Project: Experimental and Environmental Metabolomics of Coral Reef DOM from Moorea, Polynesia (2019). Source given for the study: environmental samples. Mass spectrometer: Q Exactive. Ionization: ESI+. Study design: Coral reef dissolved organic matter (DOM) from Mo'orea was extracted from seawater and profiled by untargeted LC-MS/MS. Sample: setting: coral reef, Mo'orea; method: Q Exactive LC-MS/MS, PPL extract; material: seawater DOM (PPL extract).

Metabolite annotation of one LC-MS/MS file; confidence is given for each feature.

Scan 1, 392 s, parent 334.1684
"93.070","0.09" = C7H9+
"95.049","0.18" = C6H7O+
"109.065","0.10" = C7H9O+
"135.102","0.10" = C6H15O3+
"137.096","0.13" = C9H13O+
"165.091","0.48" = C10H13O2+
"183.102","1.00" = C10H15O3+
"271.136","0.16" = C14H23O3S+
"299.131","0.58" = C15H23O4S+
"317.142","0.16" = C15H25O5S+
Result: C15H28NO5S+; most likely C15H24O5S as [M+NH4]+. No structure assigned.

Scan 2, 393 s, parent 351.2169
"95.049","0.45" = C6H7O+
"99.044","1.00" = C5H7O2+
"109.065","0.60" = C7H9O+
"123.081","0.48"
"135.081","0.45"
"153.091","0.75" = C9H13O2+
"205.122","0.40" = C13H17O2+
"211.133","0.43" = C12H19O3+
"315.196","0.48" = C20H27O3+
"333.207","0.47" = C20H29O4+
Result: Composition C20H31O5+; not identified further.

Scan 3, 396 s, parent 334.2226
"93.070","0.05" = C7H9+
"95.049","0.04" = C6H7O+
"95.086","0.06" = C7H11+
"99.044","0.03"
"119.086","0.03"
"123.080","0.19"
"137.096","0.04"
"147.080","0.16" = C10H11O+
"165.091","0.61" = C10H13O2+
"183.102","1.00" = C10H15O3+
Result: Composition C16H32NO6+; not identified further.

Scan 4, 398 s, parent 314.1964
"99.044","0.19" = C5H7O2+
"151.112","0.58" = C10H15O+
"179.107","1.00" = C11H15O2+
"197.117","0.25" = C11H17O3+
"209.117","0.22" = C12H17O3+
"215.143","0.17" = C15H19O+
"233.154","0.45" = C15H21O2+
"251.164","0.18" = C15H23O3+
"279.159","0.20" = C16H23O4+
"297.169","0.28" = C16H25O5+
Result: Composition C16H28NO5+; not identified further.

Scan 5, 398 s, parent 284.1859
"93.070","0.16" = C7H9+
"99.044","0.16" = C5H7O2+
"101.060","0.31" = C5H9O2+
"109.065","0.18" = C7H9O+
"121.101","0.27"
"149.096","0.39"
"151.112","0.19" = C10H15O+
"167.107","1.00" = C10H15O2+
"183.102","0.27" = C10H15O3+
"249.149","0.15" = C15H21O3+
Result: Composition C15H26NO4+; not identified further.

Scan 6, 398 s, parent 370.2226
"99.044","0.36" = C5H7O2+
"109.065","0.35" = C7H9O+
"159.081","0.39" = C11H11O+
"165.091","0.32" = C10H13O2+
"175.112","0.42" = C12H15O+
"183.102","0.35" = C10H15O3+
"225.148","0.35" = C13H21O3+
"235.133","1.00" = C14H19O3+
"317.175","0.35" = C19H25O4+
"335.186","0.43" = C19H27O5+
Result: C19H32NO6+; most likely C19H28O6 as [M+NH4]+. No structure assigned.

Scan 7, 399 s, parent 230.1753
"81.070","0.08" = C6H9+
"83.086","0.10" = C6H11+
"93.070","0.08" = C7H9+
"107.085","0.07" = C8H11+
"149.132","0.27" = C11H17+
"166.159","0.34" = C11H20N+
"167.143","0.11" = C11H19O+
"184.170","0.09" = C11H22NO+
"194.154","0.15" = C12H20NO+
"212.164","1.00" = C12H22NO2+
Result: C12H24NO3+; most likely C12H23NO3 as [M+H]+. No structure assigned.
Chance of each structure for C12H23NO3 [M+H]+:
- 12-amino-12-oxododecanoic acid, NC(=O)CCCCCCCCCCC(=O)O (in silico) 21%
- not listed 79%

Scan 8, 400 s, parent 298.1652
"95.049","0.37" = C6H7O+
"101.060","0.12" = C5H9O2+
"137.060","0.15" = C8H9O2+
"165.091","0.25" = C10H13O2+
"183.102","0.28" = C10H15O3+
"203.107","0.21" = C13H15O2+
"221.117","1.00" = C13H17O3+
"245.117","0.18" = C15H17O3+
"263.128","0.39" = C15H19O4+
"281.139","0.30" = C15H21O5+
Result: C15H24NO5+; most likely C15H20O5 as [M+NH4]+. No structure assigned.

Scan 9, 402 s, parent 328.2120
"97.065","0.27" = C6H9O+
"109.101","0.33" = C8H13+
"111.081","0.30" = C7H11O+
"139.075","0.67" = C8H11O2+
"140.107","0.66"
"155.107","0.28" = C9H15O2+
"157.086","1.00" = C8H13O3+
"172.133","0.44" = C9H18NO2+
"173.118","0.37" = C9H17O3+
"311.185","0.48" = C17H27O5+
Result: Composition C17H30NO5+; not identified further.

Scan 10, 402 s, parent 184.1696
"83.086","0.70" = C6H11+
"93.070","0.38" = C7H9+
"97.065","0.39" = C6H9O+
"107.086","0.36" = C8H11+
"113.107","0.42"
"124.084","0.46"
"149.133","0.98" = C11H17+
"166.095","0.57"
"167.143","0.69" = C11H19O+
"184.170","1.00" = C11H22NO+ (precursor)
Result: Composition C11H22NO+; not identified further.
Chance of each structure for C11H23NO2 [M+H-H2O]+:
- 3-hydroxyundecanamide, CCCCCCCCC(O)CC(N)=O 5%
- not listed 95%

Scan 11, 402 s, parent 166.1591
"81.070","0.09" = C6H9+
"93.070","0.10" = C7H9+
"96.081","0.06" = C6H10N+
"107.086","0.08" = C8H11+
"121.102","0.06"
"124.085","0.09"
"138.100","0.07"
"148.085","0.07"
"149.133","0.07" = C11H17+
"166.159","1.00" = C11H20N+ (precursor)
Result: Composition C11H20N+; not identified further. May be an in-source fragment.

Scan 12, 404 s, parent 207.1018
"121.065","0.06" = C8H9O+
"123.081","0.07"
"147.081","0.06" = C10H11O+
"147.117","0.08"
"149.060","1.00" = C9H9O2+
"149.096","0.11"
"165.091","0.17" = C10H13O2+
"165.127","0.06"
"189.127","0.07"
"207.102","0.16" = C12H15O3+ (precursor)
Result: Composition C12H15O3+; not identified further.

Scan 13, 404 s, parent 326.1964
"99.044","0.28" = C5H7O2+
"109.065","0.28" = C7H9O+
"127.075","0.43" = C7H11O2+
"164.083","0.39" = C10H12O2+•
"165.091","0.48" = C10H13O2+
"181.086","0.28" = C10H13O3+
"183.102","1.00" = C10H15O3+
"273.149","0.31" = C17H21O3+
"291.159","0.58" = C17H23O4+
"309.170","0.29" = C17H25O5+
Result: Composition C17H28NO5+; not identified further.

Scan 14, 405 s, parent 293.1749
"95.086","0.40" = C7H11+
"99.044","0.76" = C5H7O2+
"109.065","0.87" = C7H9O+
"119.086","0.40" = C9H11+
"123.080","0.90"
"135.081","1.00"
"165.091","0.38" = C10H13O2+
"166.099","0.40" = C10H14O2+•
"275.165","0.48" = C17H23O3+
"293.175","0.39" = C17H25O4+ (precursor)
Result: Composition C17H25O4+; not identified further.

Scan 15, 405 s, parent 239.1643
"99.044","0.22" = C5H7O2+
"111.080","0.34" = C7H11O+
"121.101","0.11"
"137.096","0.27" = C9H13O+
"161.133","0.19" = C12H17+
"163.112","0.19" = C11H15O+
"179.107","0.12" = C11H15O2+
"203.143","0.14" = C14H19O+
"221.154","1.00" = C14H21O2+
"239.164","0.14" = C14H23O3+ (precursor)
Result: Composition C14H23O3+; not identified further.

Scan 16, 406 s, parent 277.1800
"93.070","0.51" = C7H9+
"99.080","0.55" = C6H11O+
"107.086","0.94" = C8H11+
"109.065","0.68" = C7H9O+
"119.086","0.75" = C9H11+
"123.080","0.48"
"135.080","0.74"
"149.096","0.73"
"159.117","1.00" = C12H15+
"201.127","0.69" = C14H17O+
Result: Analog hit: 7alpha-Hydroxydehydrocostus lactone | C=C1CCC2(O)C(=C)C(=O)OC2C2C(=C)CCC12 | [M+H]+ | delta +30.0470 | +C2H6. Ion C17H25O3+, neutral C17H24O3. The formula is firmer than the structure.

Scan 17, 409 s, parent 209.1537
"93.070","0.07" = C7H9+
"107.086","0.10" = C8H11+
"109.065","0.08" = C7H9O+
"109.101","1.00" = C8H13+
"121.101","0.11"
"149.096","0.10"
"149.133","0.10" = C11H17+
"151.112","0.07" = C10H15O+
"191.107","0.09"
"191.143","0.10" = C13H19O+
Result: Composition C13H21O2+; not identified further.

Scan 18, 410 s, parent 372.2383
"99.044","0.44" = C5H7O2+
"125.060","0.35" = C7H9O2+
"153.091","0.44" = C9H13O2+
"165.091","0.37" = C10H13O2+
"183.102","0.73" = C10H15O3+
"209.117","0.64" = C12H17O3+
"301.180","0.52" = C19H25O3+
"319.190","0.69" = C19H27O4+
"337.201","1.00" = C19H29O5+
"355.212","0.47" = C19H31O6+
Result: C19H34NO6+; most likely C19H30O6 as [M+NH4]+. No structure assigned.

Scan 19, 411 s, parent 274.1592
"131.086","1.00" = C10H11+
"144.081","0.58" = C10H10N+
"274.159","0.44" = C20H20N+ (precursor)
Result: C20H20N+; most likely C20H19N as [M+H]+. No structure assigned.

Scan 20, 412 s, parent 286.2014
"99.044","1.00" = C5H7O2+
"109.065","0.17" = C7H9O+
"123.080","0.17"
"123.117","0.07" = C9H15+
"135.117","0.10" = C10H15+
"151.112","0.31" = C10H15O+
"175.112","0.10" = C12H15O+
"193.122","0.07" = C12H17O2+
"233.154","0.45" = C15H21O2+
"251.164","0.33" = C15H23O3+
Result: Composition C15H28NO4+; not identified further.

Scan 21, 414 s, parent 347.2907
"98.096","0.12" = C6H12N+
"114.091","0.04"
"116.107","0.04" = C6H14NO+
"156.138","0.26" = C9H18NO+
"174.149","1.00" = C9H20NO2+
"214.180","0.44" = C12H24NO2+
"347.291","0.17" = C18H39N2O4+ (precursor)
Result: Composition C18H39N2O4+; not identified further.

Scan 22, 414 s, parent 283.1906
"83.049","0.14" = C5H7O+
"93.070","0.13" = C7H9+
"99.044","0.93" = C5H7O2+
"109.065","0.12" = C7H9O+
"123.080","0.12"
"125.096","1.00" = C8H13O+
"133.101","0.12"
"219.174","0.29" = C15H23O+
"251.164","0.14" = C15H23O3+
"265.180","0.16" = C16H25O3+
Result: C16H27O4+; most likely C16H26O4 as [M+H]+. No structure assigned.

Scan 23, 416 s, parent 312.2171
"99.044","1.00" = C5H7O2+
"109.065","0.34" = C7H9O+
"139.075","0.33" = C8H11O2+
"159.117","0.31" = C12H15+
"231.138","0.37" = C15H19O2+
"235.133","0.32" = C14H19O3+
"249.149","0.40" = C15H21O3+
"277.144","0.98"
"277.180","0.39" = C17H25O3+
"295.155","0.46"
Result: C17H30NO4+; most likely C17H26O4 as [M+NH4]+. No structure assigned.

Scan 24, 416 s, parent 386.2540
"99.044","0.50" = C5H7O2+
"109.065","0.25" = C7H9O+
"123.081","0.22"
"151.112","0.27" = C10H15O+
"165.091","0.25" = C10H13O2+
"167.107","0.23" = C10H15O2+
"183.102","0.36" = C10H15O3+
"315.195","0.45" = C20H27O3+
"333.206","1.00" = C20H29O4+
"351.217","0.67" = C20H31O5+
Result: Composition C20H36NO6+; not identified further.

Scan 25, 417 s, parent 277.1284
"105.018","0.08" = C3H5O4+
"115.039","0.03" = C5H7O3+
"129.018","0.12" = C5H5O4+
"133.049","0.19" = C5H9O4+
"139.003","0.04"
"157.050","1.00" = C7H9O4+
"203.091","0.03" = C9H15O5+
Result: Level 2: Triethyl citrate | C12H20O7 | [M+H]+ | CCOC(=O)CC(O)(CC(=O)OCC)C(=O)OCC Isomers are not excluded. Compound class: Carboxylic acids and derivatives.

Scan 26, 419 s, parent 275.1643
"93.070","0.45" = C7H9+
"109.065","0.88" = C7H9O+
"123.080","0.51"
"133.101","0.35"
"175.112","0.63" = C12H15O+
"199.112","0.38" = C14H15O+
"215.143","0.36" = C15H19O+
"217.123","0.53" = C14H17O2+
"257.154","0.42" = C17H21O2+
"275.164","1.00" = C17H23O3+ (precursor)
Result: Composition C17H23O3+; not identified further.

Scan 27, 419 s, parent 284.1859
"99.044","1.00" = C5H7O2+
"127.075","0.41" = C7H11O2+
"153.091","0.19" = C9H13O2+
"173.096","0.26" = C12H13O+
"189.127","0.20" = C13H17O+
"191.107","0.22" = C12H15O2+
"207.138","0.17" = C13H19O2+
"231.138","0.51" = C15H19O2+
"249.149","0.57" = C15H21O3+
"267.159","0.36" = C15H23O4+
Result: C15H26NO4+; most likely C15H22O4 as [M+NH4]+. No structure assigned.

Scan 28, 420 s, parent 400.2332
"99.044","0.84" = C5H7O2+
"165.091","0.35" = C10H13O2+
"183.102","0.58" = C10H15O3+
"209.117","0.77" = C12H17O3+
"223.133","0.20" = C13H19O3+
"249.149","0.31" = C15H21O3+
"265.143","0.20" = C15H21O4+
"267.159","1.00" = C15H23O4+
"347.185","0.34" = C20H27O5+
"365.196","0.28" = C20H29O6+
Result: C20H34NO7+; most likely C20H30O7 as [M+NH4]+. No structure assigned.

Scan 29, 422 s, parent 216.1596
"86.097","0.92" = C5H12N+
"128.107","0.64" = C7H14NO+ (piece *CN(CCCC)C(C)=O)
"170.118","1.00" = C9H16NO2+
"174.149","0.13" = C9H20NO2+
"216.159","0.03" = C11H22NO3+ (precursor)
Result: Ethyl 3-(N-butylacetamido)propionate, CCCCN(CCC(=O)OCC)C(C)=O; C11H21NO3, [M+H]+. No standard was run. Likely class: Carboxylic acids and derivatives.
Chance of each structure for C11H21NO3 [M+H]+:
- Ethyl 3-(N-butylacetamido)propionate, CCCCN(CCC(=O)OCC)C(C)=O 96%
- not listed 4%

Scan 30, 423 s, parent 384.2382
"99.044","1.00" = C5H7O2+
"119.049","0.31" = C8H7O+
"165.091","0.31" = C10H13O2+
"183.102","0.64" = C10H15O3+
"231.138","0.27"
"233.154","0.62" = C15H21O2+
"249.149","0.32" = C15H21O3+
"267.159","0.29" = C15H23O4+
"331.190","0.52" = C20H27O4+
"349.201","0.62" = C20H29O5+
Result: C20H34NO6+; most likely C20H30O6 as [M+NH4]+. No structure assigned.

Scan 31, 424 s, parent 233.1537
"105.070","0.26" = C8H9+
"123.080","0.27"
"133.101","0.24"
"151.112","0.22" = C10H15O+
"173.133","0.50" = C13H17+
"175.112","0.55" = C12H15O+
"191.143","0.38" = C13H19O+
"197.133","0.32" = C15H17+
"215.143","0.59" = C15H19O+
"233.153","1.00" = C15H21O2+ (precursor)
Result: Composition C15H21O2+; not identified further.

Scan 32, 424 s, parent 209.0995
"93.070","0.13" = C7H9+
"107.086","0.18" = C8H11+
"109.065","1.00" = C7H9O+
"121.101","0.17"
"133.101","0.15"
"149.042","0.63" = C9H9S+
"151.075","0.93"
"158.109","0.35" = C12H14+•
"163.058","0.62" = C10H11S+
"209.100","0.50" = C12H17OS+ (precursor)
Result: Composition C12H17OS+; not identified further.

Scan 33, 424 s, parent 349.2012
"99.044","1.00" = C5H7O2+
"107.086","0.39" = C8H11+
"109.065","0.38" = C7H9O+
"123.080","0.31"
"145.101","0.32" = C11H13+
"165.091","0.43" = C10H13O2+
"183.102","0.74" = C10H15O3+
"187.112","0.30" = C13H15O+
"331.190","0.44" = C20H27O4+
"349.201","0.45" = C20H29O5+ (precursor)
Result: Composition C20H29O5+; not identified further.

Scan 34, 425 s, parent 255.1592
"83.049","0.11" = C5H7O+
"107.086","0.09" = C8H11+
"111.044","1.00" = C6H7O2+
"119.086","0.12" = C9H11+
"121.101","0.18"
"133.101","0.07"
"159.117","0.19" = C12H15+
"201.127","0.07" = C14H17O+
"219.138","0.19" = C14H19O2+
"237.148","0.07" = C14H21O3+
Result: C14H23O4+; most likely C14H22O4 as [M+H]+. No structure assigned.

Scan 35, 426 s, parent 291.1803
"97.101","0.15" = C7H13+
"99.044","0.12" = C5H7O2+
"103.075","0.10" = C5H11O2+
"107.086","0.06" = C8H11+
"125.096","0.15" = C8H13O+
"197.117","0.28" = C11H17O3+
"199.133","0.12" = C11H19O3+
"215.128","1.00" = C11H19O4+
"229.143","0.08" = C12H21O4+
"273.170","0.18" = C14H25O5+
Result: C14H27O6+; most likely C14H26O6 as [M+H]+. No structure assigned.
Chance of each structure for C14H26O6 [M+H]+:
- O=C(CCCCCCCC(=O)OCCCO)OCCO (in silico) 10%
- COCCOCCOC(=O)CCCCCCCC(=O)O (in silico) 5%
- not listed 85%

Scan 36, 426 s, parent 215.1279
"79.054","0.03" = C6H7+
"81.070","0.03" = C6H9+
"83.086","0.06" = C6H11+
"97.101","0.19" = C7H13+
"107.086","0.06" = C8H11+
"125.096","0.15" = C8H13O+
"135.081","0.02"
"175.016","0.02"
"197.133","0.02"
"215.128","1.00" = C11H19O4+ (precursor)
Result: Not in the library, but it fragments like Azelaic acid (O=C(O)CCCCCCCC(=O)O) offset by +26.0157 = +C2H2. That gives C11H18O4 ([M+H]+). Treat the relationship as a lead only. Possibly an in-source product of 35.

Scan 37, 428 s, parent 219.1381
"119.086","0.26" = C9H11+
"131.086","0.37" = C10H11+
"157.101","0.40" = C12H13+
"159.081","0.69" = C11H11O+
"159.117","0.93" = C12H15+
"161.096","0.50" = C11H13O+
"173.133","0.27" = C13H17+
"201.091","0.58"
"201.127","0.33" = C14H17O+
"219.138","1.00" = C14H19O2+ (precursor)
Result: Composition C14H19O2+; not identified further.

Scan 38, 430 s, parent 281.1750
"93.070","0.21" = C7H9+
"99.044","0.30" = C5H7O2+
"107.086","0.21" = C8H11+
"111.080","0.99" = C7H11O+
"123.080","0.92"
"135.080","0.24"
"151.075","0.68" = C9H11O2+
"245.154","0.23" = C16H21O2+
"263.164","0.28" = C16H23O3+
"281.175","1.00" = C16H25O4+ (precursor)
Result: Composition C16H25O4+; not identified further.
